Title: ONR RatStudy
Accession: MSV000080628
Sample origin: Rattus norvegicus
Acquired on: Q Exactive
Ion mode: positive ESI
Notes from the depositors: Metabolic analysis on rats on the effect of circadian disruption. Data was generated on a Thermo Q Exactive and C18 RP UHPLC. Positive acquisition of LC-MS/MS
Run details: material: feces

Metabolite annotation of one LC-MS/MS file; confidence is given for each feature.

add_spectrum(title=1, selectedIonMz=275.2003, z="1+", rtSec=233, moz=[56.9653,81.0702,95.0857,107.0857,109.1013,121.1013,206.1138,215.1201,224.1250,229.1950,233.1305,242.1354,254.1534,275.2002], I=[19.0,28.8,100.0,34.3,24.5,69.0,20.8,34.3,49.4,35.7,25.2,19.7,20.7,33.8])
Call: Ion formula C18H27O2+; adduct and structure open. (p = 1.00).
Annotated peaks: 275.2002 C18H27O2+ precursor | 229.1950 C17H25+ (CH2O2 lost) | 121.1013 C9H13+ | 109.1013 C8H13+ | 107.0857 C8H11+ | 95.0857 C7H11+ | 81.0702 C6H9+

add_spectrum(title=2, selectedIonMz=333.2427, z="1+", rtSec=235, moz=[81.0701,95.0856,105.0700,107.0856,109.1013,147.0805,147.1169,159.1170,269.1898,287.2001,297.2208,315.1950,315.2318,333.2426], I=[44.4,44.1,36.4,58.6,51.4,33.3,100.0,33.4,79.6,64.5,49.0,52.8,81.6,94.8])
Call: Ion formula C21H33O3+; adduct and structure open. (p = 1.00).
Annotated peaks: 333.2426 C21H33O3+ precursor | 315.2318 C21H31O2+ (H2O lost) | 297.2208 C21H29O+ (2 H2O lost) | 287.2001 C19H27O2+ (C2H6O lost) | 269.1898 C19H25O+ (C2H8O2 lost) | 159.1170 C12H15+ | 147.1169 C11H15+ | 147.0805 C10H11O+ | 109.1013 C8H13+ | 107.0856 C8H11+ | 105.0700 C8H9+ | 95.0856 C7H11+ | 81.0701 C6H9+

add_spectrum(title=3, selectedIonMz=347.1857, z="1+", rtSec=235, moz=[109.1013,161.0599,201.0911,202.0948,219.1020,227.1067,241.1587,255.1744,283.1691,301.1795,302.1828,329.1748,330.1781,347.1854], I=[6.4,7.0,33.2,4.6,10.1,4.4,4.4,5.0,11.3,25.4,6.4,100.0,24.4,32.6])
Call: Ion formula C20H27O5+; adduct and structure open. (p = 1.00).
Annotated peaks: 347.1854 C20H27O5+ precursor | 329.1748 C20H25O4+ (H2O lost) | 301.1795 C19H25O3+ (CH2O2 lost) | 283.1691 C19H23O2+ (CH2O2 + H2O lost) | 255.1744 C18H23O+ (C2H4O4 lost) | 241.1587 C17H21O+ | 227.1067 C15H15O2+ | 219.1020 C13H15O3+ | 201.0911 C13H13O2+ | 161.0599 C10H9O2+ | 109.1013 C8H13+
